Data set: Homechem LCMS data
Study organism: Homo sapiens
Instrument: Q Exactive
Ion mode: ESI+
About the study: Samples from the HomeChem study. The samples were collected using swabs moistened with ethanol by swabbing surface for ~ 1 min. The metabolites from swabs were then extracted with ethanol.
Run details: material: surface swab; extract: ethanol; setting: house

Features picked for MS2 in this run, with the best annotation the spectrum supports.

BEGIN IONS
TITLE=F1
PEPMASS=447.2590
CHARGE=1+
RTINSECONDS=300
83.0855 729 C6H11+
97.1010 457 C7H13+
111.0803 454 C7H11O+
125.0959 685
157.0857 300 C8H13O3+
175.0963 518 C8H15O4+
213.1117 999 C11H17O4+
217.1431 272 C11H21O4+
231.1222 365 C11H19O5+
429.2479 513 C22H37O8+
END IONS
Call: C22H39O9+; most likely C22H38O9 as [M+H]+. No structure assigned. (p = 1.00)

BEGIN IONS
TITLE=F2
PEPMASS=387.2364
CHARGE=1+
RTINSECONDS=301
79.0543 201 C6H7+
81.0699 185 C6H9+
83.0854 262 C6H11+
95.0854 180 C7H11+
97.1010 932 C7H13+
107.0853 354 C8H11+
125.0959 999
153.0905 185 C9H13O2+
189.1117 804 C9H17O4+
387.2412 333 C20H35O7+ precursor
END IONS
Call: Ion formula C20H35O7+; adduct and structure open. (p = 1.00)

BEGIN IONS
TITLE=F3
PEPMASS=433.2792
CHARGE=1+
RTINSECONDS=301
79.0543 197 C6H7+
83.0855 214 C6H11+
97.1011 834 C7H13+
107.0853 361 C8H11+
125.0959 999
153.0908 205 C9H13O2+
189.1117 351 C9H17O4+
217.1432 973 C11H21O4+
273.1693 332 C14H25O5+
415.2686 330 C22H39O7+
END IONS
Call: Best ion formula, uncertain: C22H41O8+. (p = 0.88)

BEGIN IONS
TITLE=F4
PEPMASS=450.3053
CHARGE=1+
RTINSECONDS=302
79.0542 100 C6H7+
83.0856 88 C6H11+
97.1011 401 C7H13+
107.0854 177 C8H11+
125.0959 603
153.0908 97 C9H13O2+
189.1119 238 C9H17O4+
217.1432 999 C11H21O4+
273.1691 391 C14H25O5+
415.2688 382 C22H39O7+
END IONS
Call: Ion formula C22H44NO8+; adduct and structure open. (p = 0.98)

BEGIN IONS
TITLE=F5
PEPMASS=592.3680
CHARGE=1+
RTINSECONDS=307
97.1010 650 C7H13+
107.0853 237 C8H11+
125.0958 999
189.1116 919 C9H17O4+
227.1273 821 C12H19O4+
245.1379 252 C12H21O5+
369.2265 365 C20H33O6+
387.2368 498 C20H35O7+
415.2315 238 C21H35O8+
539.3193 244 C29H47O9+
END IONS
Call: C29H54NO11+; most likely C29H50O11 as [M+NH4]+. No structure assigned. (p = 0.99)

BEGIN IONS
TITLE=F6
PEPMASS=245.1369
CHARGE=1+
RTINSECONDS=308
79.0542 123 C6H7+
81.0699 107 C6H9+
83.0854 319 C6H11+
97.1010 967 C7H13+
107.0853 273 C8H11+
125.0958 999
135.0801 113
171.1014 153 C9H15O3+
189.1117 672 C9H17O4+
245.1371 489 C12H21O5+ precursor
END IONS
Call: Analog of Diethyl 2-methyl-3-oxosuccinate (CCOC(=O)C(=O)C(C)C(=O)OCC); mass difference +42.0470, +C3H6. Formula C12H20O5, [M+H]+. The link is tentative. May be an in-source fragment of F5.

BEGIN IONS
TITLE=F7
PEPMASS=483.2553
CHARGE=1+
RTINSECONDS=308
97.1010 55 C7H13+
107.0854 24 C8H11+
125.0959 89
171.1011 22 C9H15O3+
189.1117 60 C9H17O4+
211.0937 77 C9H16NaO4+
239.1249 215 C11H20NaO4+
267.1198 83 C12H20NaO5+
295.1511 151 C14H24NaO5+
483.2554 999 C23H40NaO9+ precursor
END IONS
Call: C23H40NaO9+; most likely C23H40O9 as [M+Na]+. No structure assigned. Likely class: Glycerolipids. (p = 0.98).
Structure candidates for C23H40O9 [M+Na]+, most likely first: CCOC(=O)CCCCCCCC(=O)OCC(CO)OC(=O)CCCCCCCC(=O)O (in silico), p=0.07 | CCOC(=O)CCCCCCCC(=O)OCC(O)COC(=O)CCCCCCCC(=O)O (in silico), p=0.03 | not listed, p=0.90

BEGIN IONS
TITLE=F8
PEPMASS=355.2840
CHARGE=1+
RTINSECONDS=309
81.0699 890 C6H9+
83.0855 403 C6H11+
93.0697 239 C7H9+
95.0854 999 C7H11+
97.1010 367 C7H13+
107.0854 258 C8H11+
109.1011 403 C8H13+
121.1011 224 C9H13+
123.1165 205 C9H15+
355.2848 590 C21H39O4+ precursor
END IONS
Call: Ion formula C21H39O4+; adduct and structure open. (p = 1.00)

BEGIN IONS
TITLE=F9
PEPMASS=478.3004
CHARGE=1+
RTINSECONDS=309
97.1011 665 C7H13+
107.0854 239 C8H11+
125.0959 999
171.1013 310 C9H15O3+
189.1118 582 C9H17O4+
217.1432 237 C11H21O4+
227.1275 737 C12H19O4+
245.1380 686 C12H21O5+
273.1692 382 C14H25O5+
443.2633 439 C23H39O8+
END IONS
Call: C23H44NO9+; most likely C23H40O9 as [M+NH4]+. No structure assigned. (p = 0.99).
Structure candidates for C23H40O9 [M+NH4]+, most likely first: CCOC(=O)CCCCCCCC(=O)OCC(O)COC(=O)CCCCCCCC(=O)O (in silico), p=0.08 | CCOC(=O)CCCCCCCC(=O)OCC(CO)OC(=O)CCCCCCCC(=O)O (in silico), p=0.06 | CCOC(=O)CCCCCCCC(=O)OC(CO)COC(=O)CCCCCCCC(=O)O (in silico), p=0.03 | not listed, p=0.83

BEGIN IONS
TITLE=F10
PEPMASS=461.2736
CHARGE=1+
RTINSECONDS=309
97.1010 675 C7H13+
107.0854 280 C8H11+
125.0959 999
135.0802 180
189.1118 693 C9H17O4+
217.1430 268 C11H21O4+
227.1275 799 C12H19O4+
245.1379 578 C12H21O5+
273.1691 289 C14H25O5+
443.2633 359 C23H39O8+
END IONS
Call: C23H41O9+; most likely C23H40O9 as [M+H]+. No structure assigned. Likely class: Glycerolipids. (p = 1.00)

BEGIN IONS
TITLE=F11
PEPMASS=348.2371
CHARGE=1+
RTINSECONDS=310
83.0855 295 C6H11+
91.0541 635 C7H7+
111.0802 215 C7H11O+
115.0750 179 C6H11O2+
119.0851 999 C9H11+
139.0749 152 C8H11O2+
143.1063 338 C8H15O2+
157.0854 170 C8H13O3+
203.1278 340 C10H19O4+
256.2625 271
END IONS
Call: Best ion formula, uncertain: C17H34NO6+. (p = 0.75)

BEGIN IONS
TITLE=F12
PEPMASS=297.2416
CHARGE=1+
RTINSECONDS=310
81.0699 933 C6H9+
83.0855 376 C6H11+
93.0697 424 C7H9+
95.0854 999 C7H11+
107.0853 461 C8H11+
109.1009 711 C8H13+
121.1010 475 C9H13+
135.1165 385 C10H15+
279.2311 800 C18H31O2+
297.2414 312 C18H33O3+ precursor
END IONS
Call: Ion formula C18H33O3+; adduct and structure open. (p = 1.00)

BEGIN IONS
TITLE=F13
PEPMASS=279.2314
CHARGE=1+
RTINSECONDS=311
81.0699 999 C6H9+
93.0698 331 C7H9+
95.0854 957 C7H11+
107.0853 318 C8H11+
109.1010 456 C8H13+
121.1010 265 C9H13+
123.1165 219 C9H15+
133.1010 220 C10H13+
147.1165 211 C11H15+
279.2314 651 C18H31O2+ precursor
END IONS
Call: Ion formula C18H31O2+; adduct and structure open. Likely class: Fatty Acyls. (p = 1.00)

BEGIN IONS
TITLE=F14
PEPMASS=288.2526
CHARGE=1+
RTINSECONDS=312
88.0756 608 C4H10NO+
106.0861 999 C4H12NO2+
227.2001 348 C14H27O2+
270.2422 54 C16H32NO2+
288.2527 171 C16H34NO3+ precursor
END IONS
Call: [M+H]+ of C16H33NO3: Lauryl diethanolamide, CCCCCCCCCCCC(=O)N(CCO)CCO, or an isomer much like it. (p = 0.99).
Structure candidates for C16H33NO3 [M+H]+, most likely first: Lauryl diethanolamide, CCCCCCCCCCCC(=O)N(CCO)CCO, p=0.16 | not listed, p=0.84

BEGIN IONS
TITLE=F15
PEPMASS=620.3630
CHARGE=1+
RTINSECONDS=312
97.1010 317 C7H13+
125.0959 487
153.0906 178 C9H13O2+
171.1012 159 C9H15O3+
189.1117 523 C9H17O4+
227.1274 999 C12H19O4+
397.2213 559 C21H33O7+
415.2317 576 C21H35O8+
567.3150 190 C30H47O10+
585.3259 176 C30H49O11+
END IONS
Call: Best ion formula, uncertain: C30H54NO12+.

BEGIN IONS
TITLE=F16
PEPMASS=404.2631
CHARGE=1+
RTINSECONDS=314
83.0856 165 C6H11+
97.1010 565 C7H13+
107.0855 168 C8H11+
125.0959 939
153.0909 227 C9H13O2+
171.1011 254 C9H15O3+
189.1117 902 C9H17O4+
227.1273 241 C12H19O4+
369.2263 999 C20H33O6+
387.2368 468 C20H35O7+
END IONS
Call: C20H38NO7+; most likely C20H34O7 as [M+NH4]+. No structure assigned. (p = 0.94)

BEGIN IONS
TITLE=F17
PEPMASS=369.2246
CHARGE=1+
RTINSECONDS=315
79.0543 181 C6H7+
81.0699 136 C6H9+
83.0855 154 C6H11+
97.1010 738 C7H13+
107.0853 265 C8H11+
125.0959 999
153.0907 371 C9H13O2+
171.1014 170 C9H15O3+
189.1118 692 C9H17O4+
369.2258 878 C20H33O6+ precursor
END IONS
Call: Ion formula C20H33O6+; adduct and structure open. (p = 1.00)

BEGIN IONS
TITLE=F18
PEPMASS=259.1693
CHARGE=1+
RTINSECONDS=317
81.0335 125 C5H5O+
93.0697 75 C7H9+
99.0803 103 C6H11O+
123.0439 358 C7H7O2+
137.0594 54 C8H9O2+
161.0960 64 C11H13O+
179.1063 193 C11H15O2+
193.1217 73 C12H17O2+
203.1063 116 C13H15O2+
259.1691 999 C17H23O2+ precursor
END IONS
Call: Best ion formula, uncertain: C17H23O2+. (p = 0.55)

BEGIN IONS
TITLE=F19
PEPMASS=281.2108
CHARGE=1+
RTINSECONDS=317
81.0699 113 C6H9+
93.0697 142 C7H9+
95.0490 136 C6H7O+
95.0853 129 C7H11+
99.0802 194 C6H11O+
109.1010 147 C8H13+
137.0958 175 C9H13O+
151.1115 465 C10H15O+
263.2001 679 C17H27O2+
281.2106 999 C17H29O3+ precursor
END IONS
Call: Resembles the [M+H]+ spectrum of FA 18:2;O (m/z 297.2424); the precursor differs by -CH4. Formula C17H28O3, [M+H]+. The link is tentative.

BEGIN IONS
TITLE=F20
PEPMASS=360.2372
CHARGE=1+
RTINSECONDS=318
81.0699 213 C6H9+
109.0646 458 C7H9O+
125.0962 309
127.0751 999 C7H11O2+
137.0596 377 C8H9O2+
153.0904 184 C9H13O2+
155.0698 162 C8H11O3+
155.1064 218 C9H15O2+
173.0807 245 C8H13O4+
315.1799 480 C16H27O6+
END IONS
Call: Best ion formula, uncertain: C18H34NO6+. (p = 0.61)
